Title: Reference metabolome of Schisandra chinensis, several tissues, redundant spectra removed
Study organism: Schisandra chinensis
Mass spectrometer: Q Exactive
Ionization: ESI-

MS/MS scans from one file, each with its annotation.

{"Title": "F1", "Charge": "1-", "Energy": 27.5, "PrecursorMz": 403.1764, "MZ": [403.1766,373.1295,388.1531,287.0568,357.1347,327.0873,342.1105,341.1032,272.0327,315.0876], "intensity": [100,62,46,25,21,18,16,13,11,10], "annotation": ["C22H27O7- precursor","C20H21O7- (C2H6 lost)","C21H24O7-•","C15H11O6-","C20H21O6- (C2H6O lost)","","C19H18O6-•","C19H17O6- (C3H10O lost)","C14H8O6-•","C17H15O6- (C5H12O lost)"]}
Call: C22H27O7-; most likely C22H28O7 as [M-H]-. No structure assigned. Estimated probability 0.99.

{"Title": "F2", "Charge": "1-", "Energy": 27.5, "PrecursorMz": 403.1765, "MZ": [403.1766,388.1530,373.1295,341.1030,326.0799,327.0870,298.0851,342.1096,329.2335,282.0890], "intensity": [100,53,40,31,29,17,14,10,9,7], "annotation": ["C22H27O7- precursor","C21H24O7-•","C20H21O7- (C2H6 lost)","C19H17O6- (C3H10O lost)","","","C17H14O5-•","","",""]}
Call: Composition C22H27O7-; not identified further. Estimated probability 0.92.

{"Title": "F3", "Charge": "1-", "Energy": 27.5, "PrecursorMz": 403.1765, "MZ": [371.1501,341.1030,326.0796,124.0168,139.0402,201.0559,356.1263,311.0563,216.0790,372.1534], "intensity": [100,58,43,23,22,19,18,14,13,13], "annotation": ["C21H23O6- (CH4O lost)","C19H17O6- (C3H10O lost)","","C6H4O3-•","C7H7O3-","C12H9O3-","C20H20O6-•","","C13H12O3-•",""]}
Call: C22H27O7-; most likely C22H28O7 as [M-H]-. No structure assigned. Estimated probability 0.98.

{"Title": "F4", "Charge": "1-", "Energy": 27.5, "PrecursorMz": 403.1766, "MZ": [403.1764,373.1294,388.1530,287.0567,357.1352,327.0877,272.0327,341.1032,315.0876,342.1104], "intensity": [100,57,38,19,12,11,10,10,9,9], "annotation": ["C22H27O7- precursor","C20H21O7- (C2H6 lost)","C21H24O7-•","C15H11O6-","C20H21O6- (C2H6O lost)","","C14H8O6-•","C19H17O6- (C3H10O lost)","C17H15O6- (C5H12O lost)",""]}
Call: C22H27O7-; most likely C22H28O7 as [M-H]-. No structure assigned. Estimated probability 0.99.

{"Title": "F5", "Charge": "1-", "Energy": 27.5, "PrecursorMz": 403.1766, "MZ": [403.1762,373.1293,388.1528,345.1340,299.0923,315.0875,287.0563,314.1150,355.1174,272.0334], "intensity": [100,26,24,13,8,8,7,5,5,5], "annotation": ["C22H27O7- precursor","C20H21O7- (C2H6 lost)","C21H24O7-•","C19H21O6- (C3H6O lost)","C17H15O5-","C17H15O6- (C5H12O lost)","C15H11O6-","","","C14H8O6-•"]}
Call: C22H27O7-; most likely C22H28O7 as [M-H]-. No structure assigned. Estimated probability 0.98.

{"Title": "F6", "Charge": "1-", "Energy": 27.5, "PrecursorMz": 403.1767, "MZ": [403.1766,388.1529,373.1295,317.0670,287.0205,299.0930,314.1164,315.0877,302.0436,345.1346], "intensity": [100,25,21,14,7,7,7,6,6,5], "annotation": ["C22H27O7- precursor","C21H24O7-•","C20H21O7- (C2H6 lost)","C16H13O7- (C6H14 lost)","","C17H15O5-","C18H18O5-•","C17H15O6- (C5H12O lost)","","C19H21O6- (C3H6O lost)"]}
Call: Composition C22H27O7-; not identified further. Estimated probability 0.99.

{"Title": "F7", "Charge": "1-", "Energy": 27.5, "PrecursorMz": 405.1405, "MZ": [195.0663,179.0351,180.0430,165.0194,194.0586,225.0771,177.0192,357.1187,196.0701,87.0088], "intensity": [100,54,30,28,21,13,10,8,6,6], "annotation": ["C10H11O4-","C9H7O4-","C9H8O4-•","C8H5O4-","C10H10O4-•","C11H13O5-","C9H5O4-","C16H21O9- (CH4O2 lost)","","C3H3O3-"]}
Call: Composition C17H25O11-; not identified further. Estimated probability 1.00.

{"Title": "F8", "Charge": "1-", "Energy": 27.5, "PrecursorMz": 405.1769, "MZ": [243.1237,59.0138,183.1027,285.1346,139.1129,181.1233,225.1137,244.1277,71.0137,113.0245], "intensity": [100,85,64,31,21,11,10,8,8,8], "annotation": ["C12H19O5-","C2H3O2-","C10H15O3-","C14H21O6-","C9H15O-","C11H17O2-","C12H17O4-","","C3H3O2-","C5H5O3-"]}
Call: Composition C18H29O10-; not identified further. Estimated probability 1.00.

{"Title": "F9", "Charge": "1-", "Energy": 27.5, "PrecursorMz": 405.1769, "MZ": [59.0139,183.1029,71.0138,161.0458,345.1557,101.0247,89.0246,113.0247,285.0772,257.0817], "intensity": [100,21,12,11,8,7,7,6,5,4], "annotation": ["C2H3O2-","C10H15O3-","C3H3O2-","C6H9O5-","C16H25O8- (C2H4O2 lost)","C4H5O3-","C3H5O3-","C5H5O3-","","C15H13O4-"]}
Call: C18H29O10-; most likely C18H30O10 as [M-H]-. No structure assigned. Estimated probability 0.95.

{"Title": "F10", "Charge": "1-", "Energy": 27.5, "PrecursorMz": 405.1770, "MZ": [59.0138,183.1027,139.1129,69.0106,69.0346,71.0138,113.0244,89.0245,184.1062,101.0246], "intensity": [100,53,8,6,5,4,3,3,3,2], "annotation": ["C2H3O2-","C10H15O3-","C9H15O-","","C4H5O-","","","","",""]}
Call: Composition C18H29O10-; not identified further. Estimated probability 0.99.

{"Title": "F11", "Charge": "1-", "Energy": 27.5, "PrecursorMz": 407.1924, "MZ": [407.1923,71.0139,59.0139,101.0246,85.0296,89.0246,113.0247,73.0295,255.0302,83.0141], "intensity": [100,30,24,21,15,10,9,8,6,5], "annotation": ["C18H31O10- precursor","C3H3O2-","C2H3O2-","C4H5O3-","C4H5O2-","C3H5O3-","C5H5O3-","C3H5O2-","","C4H3O2-"]}
Call: Composition C18H31O10-; not identified further. Estimated probability 1.00.

{"Title": "F12", "Charge": "1-", "Energy": 27.5, "PrecursorMz": 407.1924, "MZ": [59.0138,101.0245,71.0138,89.0245,163.0613,73.0295,205.0717,103.0402,119.0351,85.0295], "intensity": [100,53,49,43,37,34,30,25,19,17], "annotation": ["C2H3O2-","C4H5O3-","C3H3O2-","C3H5O3-","C6H11O5-","C3H5O2-","C8H13O6-","C4H7O3-","C4H7O4-","C4H5O2-"]}
Call: Composition C18H31O10-; not identified further. Estimated probability 1.00.

{"Title": "F13", "Charge": "1-", "Energy": 27.5, "PrecursorMz": 407.1925, "MZ": [185.1184,59.0139,407.1914,227.1288,71.0138,89.0245,101.0245,183.1391,113.0246,119.0348], "intensity": [100,98,59,32,25,22,14,14,11,9], "annotation": ["C10H17O3-","C2H3O2-","C18H31O10- precursor","C12H19O4-","C3H3O2-","C3H5O3-","C4H5O3-","C11H19O2-","C5H5O3-","C4H7O4-"]}
Call: Composition C18H31O10-; not identified further. Estimated probability 1.00.

{"Title": "F14", "Charge": "1-", "Energy": 27.5, "PrecursorMz": 409.1872, "MZ": [263.1289,219.1391,151.0766,204.1156,139.0767,201.1286,152.0845,209.0818,71.0139,203.1078], "intensity": [100,89,83,51,39,34,33,30,19,17], "annotation": ["C15H19O4-","C14H19O2-","C9H11O2-","C13H16O2-•","C8H11O2-","C14H17O-","C9H12O2-•","C11H13O4-","C3H3O2-","C13H15O2-"]}
Call: C21H29O8-; most likely C21H30O8 as [M-H]-. No structure assigned. Estimated probability 0.94.
Possible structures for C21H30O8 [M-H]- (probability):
- CC(C=CC1(O)C(C)=CC(=O)CC1(C)C)=CC(=O)OC1OC(C)C(O)C(O)C1O (in silico) (13%)
- something else (87%)

{"Title": "F15", "Charge": "1-", "Energy": 27.5, "PrecursorMz": 409.2081, "MZ": [59.0138,165.0557,349.1872,71.0138,150.0323,89.0246,101.0245,161.0457,361.1288,149.0244], "intensity": [100,20,19,13,13,13,9,9,7,7], "annotation": ["C2H3O2-","C9H9O3-","C16H29O8- (C2H4O2 lost)","C3H3O2-","C8H6O3-•","C3H5O3-","C4H5O3-","C6H9O5-","","C8H5O3-"]}
Call: Composition C18H33O10-; not identified further. Estimated probability 0.99.

{"Title": "F16", "Charge": "1-", "Energy": 27.5, "PrecursorMz": 409.2081, "MZ": [263.1501,59.0139,71.0139,101.0245,161.0456,85.0296,113.0246,73.0295,89.0247,349.1876], "intensity": [100,77,74,74,39,32,29,28,25,23], "annotation": ["C12H23O6-","C2H3O2-","C3H3O2-","C4H5O3-","C6H9O5-","C4H5O2-","C5H5O3-","C3H5O2-","C3H5O3-","C16H29O8- (C2H4O2 lost)"]}
Call: Composition C18H33O10-; not identified further. Estimated probability 0.99.

{"Title": "F17", "Charge": "1-", "Energy": 27.5, "PrecursorMz": 409.2081, "MZ": [59.0138,71.0139,89.0245,349.1864,101.0246,113.0247,161.0458,119.0352,85.0296,179.0557], "intensity": [100,30,30,25,24,17,13,13,10,10], "annotation": ["C2H3O2-","C3H3O2-","C3H5O3-","C16H29O8- (C2H4O2 lost)","C4H5O3-","C5H5O3-","C6H9O5-","C4H7O4-","C4H5O2-","C6H11O6-"]}
Call: Composition C18H33O10-; not identified further. Estimated probability 0.99.

{"Title": "F18", "Charge": "1-", "Energy": 27.5, "PrecursorMz": 409.2081, "MZ": [59.0138,71.0139,89.0245,349.1864,101.0246,113.0247,161.0458,119.0352,85.0296,179.0557], "intensity": [100,30,30,25,24,17,13,13,10,10], "annotation": ["C2H3O2-","C3H3O2-","C3H5O3-","C16H29O8- (C2H4O2 lost)","C4H5O3-","C5H5O3-","C6H9O5-","C4H7O4-","C4H5O2-","C6H11O6-"]}
Call: Composition C18H33O10-; not identified further. Estimated probability 0.99.

{"Title": "F19", "Charge": "1-", "Energy": 27.5, "PrecursorMz": 410.1671, "MZ": [61.9884,59.0138,71.0139,101.0246,89.0248,113.0247,85.0297,249.1352,73.0296,350.1832], "intensity": [100,8,4,4,2,2,2,1,1,1], "annotation": ["","C2H3O2-","","","","","","","",""]}
Call: Level 4: C16H28NO11-.

{"Title": "F20", "Charge": "1-", "Energy": 27.5, "PrecursorMz": 411.1875, "MZ": [71.0139,101.0245,411.1875,249.1345,59.0138,113.0246,85.0296,161.0457,73.0295,89.0245], "intensity": [100,95,74,68,68,50,46,37,33,20], "annotation": ["C3H3O2-","C4H5O3-","C17H31O11- precursor","C11H21O6-","C2H3O2-","C5H5O3-","C4H5O2-","C6H9O5-","C3H5O2-","C3H5O3-"]}
Call: Composition C17H31O11-; not identified further. Likely class: Fatty Acyls. Estimated probability 1.00.

{"Title": "F21", "Charge": "1-", "Energy": 27.5, "PrecursorMz": 411.2028, "MZ": [71.0138,101.0245,161.0456,411.2042,113.0246,85.0296,59.0138,149.0973,231.1391,249.1495], "intensity": [100,67,55,46,44,44,42,37,35,31], "annotation": ["C3H3O2-","C4H5O3-","C6H9O5-","C21H31O8- precursor","C5H5O3-","C4H5O2-","C2H3O2-","C10H13O-","C15H19O2-","C15H21O3-"]}
Call: Composition C21H31O8-; not identified further. Likely class: Prenol lipids. Estimated probability 1.00.

{"Title": "F22", "Charge": "1-", "Energy": 27.5, "PrecursorMz": 411.2028, "MZ": [231.1391,59.0138,89.0245,71.0139,101.0245,411.2035,249.1498,119.0350,113.0247,85.0296], "intensity": [100,68,50,49,28,24,23,20,16,9], "annotation": ["C15H19O2-","C2H3O2-","C3H5O3-","C3H3O2-","C4H5O3-","C21H31O8- precursor","C15H21O3-","C4H7O4-","C5H5O3-","C4H5O2-"]}
Call: C21H31O8-; most likely C21H32O8 as [M-H]-. No structure assigned. Estimated probability 0.99.

{"Title": "F23", "Charge": "1-", "Energy": 27.5, "PrecursorMz": 411.2030, "MZ": [59.0139,71.0139,89.0246,411.2030,101.0246,119.0351,113.0246,85.0296,187.1494,231.1390], "intensity": [100,80,80,58,56,40,32,19,16,15], "annotation": ["C2H3O2-","C3H3O2-","C3H5O3-","C21H31O8- precursor","C4H5O3-","C4H7O4-","C5H5O3-","C4H5O2-","C14H19-","C15H19O2-"]}
Call: C21H31O8-; most likely C21H32O8 as [M-H]-. No structure assigned. Estimated probability 0.93.
Possible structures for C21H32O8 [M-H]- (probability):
- CC(=O)OCC1OC(OC(C)C=CC2C(C)=CC(=O)CC2(C)C)C(O)C(O)C1O (29%)
- CC(=O)OC1C(OC(C)C=CC2C(C)=CC(=O)CC2(C)C)OC(CO)C(O)C1O (in silico) (3%)
- something else (68%)

{"Title": "F24", "Charge": "1-", "Energy": 27.5, "PrecursorMz": 412.1825, "MZ": [61.9884,59.0139,71.0138,280.1488,135.0456,85.0296,163.0403,125.0247,101.0247,279.1453], "intensity": [100,13,13,10,8,7,6,6,6,5], "annotation": ["","C2H3O2-","C3H3O2-","","C8H7O2-","C4H5O2-","C9H7O3-","C6H5O3-","C4H5O3-","C12H23O7-"]}
Call: Precursor ion composition C16H30NO11-; no structure assigned.

{"Title": "F25", "Charge": "1-", "Energy": 27.5, "PrecursorMz": 412.1975, "MZ": [59.0138,71.0137,61.9882,101.0246,89.0246,113.0246,119.0349,249.1497,73.0294,161.0455], "intensity": [100,72,66,63,56,40,32,23,22,21], "annotation": ["C2H3O2-","C3H3O2-","","C4H5O3-","C3H5O3-","C5H5O3-","C4H7O4-","C15H21O3-","C3H5O2-","C6H9O5-"]}
Call: Composition C20H30NO8-; not identified further. Estimated probability 0.95.

{"Title": "F26", "Charge": "1-", "Energy": 27.5, "PrecursorMz": 412.1979, "MZ": [71.0139,89.0245,59.0137,101.0246,113.0247,85.0296,119.0504,99.0090,67.9962,62.9921], "intensity": [100,82,76,72,52,46,28,26,23,20], "annotation": ["C3H3O2-","C3H5O3-","C2H3O2-","C4H5O3-","C5H5O3-","C4H5O2-","C8H7O-","C4H3O3-","",""]}
Call: Composition C20H30NO8-; not identified further. Estimated probability 0.95.

{"Title": "F27", "Charge": "1-", "Energy": 27.5, "PrecursorMz": 413.1246, "MZ": [413.1244,398.1006,367.0822,383.0768,355.0830,323.0555,381.0984,340.0585,295.0609,339.0508], "intensity": [100,87,27,26,22,21,17,12,12,10], "annotation": ["C22H21O8- precursor","C21H18O8-•","C20H15O7- (C2H6O lost)","C20H15O8- (C2H6 lost)","C19H15O7- (C3H6O lost)","","C21H17O7- (CH4O lost)","C18H12O7-•","C17H11O5-","C18H11O7- (C4H10O lost)"]}
Call: Composition C22H21O8-; not identified further. Estimated probability 1.00.

{"Title": "F28", "Charge": "1-", "Energy": 27.5, "PrecursorMz": 413.1246, "MZ": [413.1245,398.1008,367.0827,383.0764,323.0559,355.0829,381.0988,340.0580,351.0511,295.0612], "intensity": [100,83,25,23,20,19,18,15,12,12], "annotation": ["C22H21O8- precursor","C21H18O8-•","C20H15O7- (C2H6O lost)","","C18H11O6- (C4H10O2 lost)","C19H15O7- (C3H6O lost)","C21H17O7- (CH4O lost)","","C19H11O7- (C3H10O lost)","C17H11O5-"]}
Call: Composition C22H21O8-; not identified further. Estimated probability 1.00.

{"Title": "F29", "Charge": "1-", "Energy": 27.5, "PrecursorMz": 413.2184, "MZ": [59.0138,71.0139,89.0245,101.0245,113.0246,161.0458,413.2190,85.0296,119.0351,251.1654], "intensity": [100,88,72,67,43,33,32,30,29,21], "annotation": ["C2H3O2-","C3H3O2-","C3H5O3-","C4H5O3-","C5H5O3-","C6H9O5-","C21H33O8- precursor","C4H5O2-","C4H7O4-","C15H23O3-"]}
Call: Composition C21H33O8-; not identified further. Likely class: Prenol lipids. Estimated probability 1.00.

{"Title": "F30", "Charge": "1-", "Energy": 27.5, "PrecursorMz": 413.2185, "MZ": [251.1653,413.2184,71.0139,59.0139,85.0295,101.0245,99.0454,252.1685,113.0248,235.1705], "intensity": [100,76,22,15,12,12,11,8,8,8], "annotation": ["C15H23O3-","C21H33O8- precursor","C3H3O2-","C2H3O2-","C4H5O2-","C4H5O3-","C5H7O2-","","C5H5O3-","C15H23O2-"]}
Call: C21H33O8-; most likely C21H34O8 as [M-H]-. No structure assigned. Estimated probability 0.97.

{"Title": "F31", "Charge": "1-", "Energy": 27.5, "PrecursorMz": 413.2185, "MZ": [101.0245,71.0139,413.2184,59.0138,85.0296,161.0457,73.0295,369.2284,113.0245,251.1654], "intensity": [100,92,79,57,46,43,40,38,34,32], "annotation": ["C4H5O3-","C3H3O2-","C21H33O8- precursor","C2H3O2-","C4H5O2-","C6H9O5-","C3H5O2-","C20H33O6- (CO2 lost)","C5H5O3-","C15H23O3-"]}
Call: Composition C21H33O8-; not identified further. Likely class: Prenol lipids. Estimated probability 1.00.

{"Title": "F32", "Charge": "1-", "Energy": 27.5, "PrecursorMz": 413.2186, "MZ": [413.2184,251.1654,59.0139,71.0139,101.0246,89.0246,85.0297,137.0245,135.0817,113.0245], "intensity": [100,73,34,33,22,15,11,11,10,10], "annotation": ["C21H33O8- precursor","C15H23O3-","C2H3O2-","C3H3O2-","C4H5O3-","C3H5O3-","C4H5O2-","C7H5O3-","C9H11O-","C5H5O3-"]}
Call: Composition C21H33O8-; not identified further. Likely class: Prenol lipids. Estimated probability 1.00.

{"Title": "F33", "Charge": "1-", "Energy": 27.5, "PrecursorMz": 413.2186, "MZ": [59.0138,89.0245,71.0138,101.0245,119.0351,413.2172,113.0246,85.0295,96.9601,73.0295], "intensity": [100,68,65,45,37,33,28,15,14,7], "annotation": ["C2H3O2-","C3H5O3-","C3H3O2-","C4H5O3-","C4H7O4-","C21H33O8- precursor","C5H5O3-","C4H5O2-","","C3H5O2-"]}
Call: C21H33O8-; most likely C21H34O8 as [M-H]-. No structure assigned. Likely class: Prenol lipids. Estimated probability 0.98.

{"Title": "F34", "Charge": "1-", "Energy": 27.5, "PrecursorMz": 413.2186, "MZ": [59.0138,89.0245,71.0138,101.0245,119.0351,413.2172,113.0246,85.0295,96.9601,73.0295], "intensity": [100,68,65,45,37,33,28,15,14,7], "annotation": ["C2H3O2-","C3H5O3-","C3H3O2-","C4H5O3-","C4H7O4-","C21H33O8- precursor","C5H5O3-","C4H5O2-","","C3H5O2-"]}
Call: C21H33O8-; most likely C21H34O8 as [M-H]-. No structure assigned. Likely class: Prenol lipids. Estimated probability 0.98.

{"Title": "F35", "Charge": "1-", "Energy": 27.5, "PrecursorMz": 413.2187, "MZ": [413.2207,59.0139,71.0139,233.1546,101.0246,89.0246,119.0351,113.0248,251.1658,69.0074], "intensity": [100,51,49,48,39,38,23,21,19,16], "annotation": ["C21H33O8- precursor","C2H3O2-","C3H3O2-","C15H21O2-","C4H5O3-","C3H5O3-","C4H7O4-","C5H5O3-","C15H23O3-",""]}
Call: C21H33O8-; most likely C21H34O8 as [M-H]-. No structure assigned. Likely class: Prenol lipids. Estimated probability 0.95.

{"Title": "F36", "Charge": "1-", "Energy": 27.5, "PrecursorMz": 413.2337, "MZ": [413.2334,133.0297,177.0195,136.0168,147.0453,192.0429,398.2099,105.0347,119.0504,153.0558], "intensity": [100,82,20,14,13,13,11,11,11,10], "annotation": ["C25H33O5- precursor","C8H5O2-","C9H5O4-","C7H4O3-•","C9H7O2-","C10H8O4-•","C24H30O5-•","C7H5O-","C8H7O-","C8H9O3-"]}
Call: C25H33O5-; most likely C25H34O5 as [M-H]-. No structure assigned. Estimated probability 0.99.

{"Title": "F37", "Charge": "1-", "Energy": 27.5, "PrecursorMz": 414.2135, "MZ": [71.0139,59.0138,101.0245,89.0245,113.0247,85.0295,73.0294,161.0456,119.0350,87.0089], "intensity": [100,87,59,52,46,40,31,29,23,19], "annotation": ["C3H3O2-","C2H3O2-","C4H5O3-","C3H5O3-","C5H5O3-","C4H5O2-","C3H5O2-","C6H9O5-","C4H7O4-","C3H3O3-"]}
Call: Composition C20H32NO8-; not identified further. Estimated probability 1.00.

{"Title": "F38", "Charge": "1-", "Energy": 27.5, "PrecursorMz": 415.1252, "MZ": [108.0218,415.1242,152.0116,109.0297,153.0196,121.0297,73.0295,371.0987,85.0296,71.0139], "intensity": [100,98,89,81,39,15,9,8,7,7], "annotation": ["C6H4O2-•","C18H23O11- precursor","C7H4O4-•","C6H5O2-","C7H5O4-","C7H5O2-","C3H5O2-","C16H19O10- (C2H4O lost)","C4H5O2-","C3H3O2-"]}
Call: C18H23O11-; most likely C18H24O11 as [M-H]-. No structure assigned. Estimated probability 0.99.
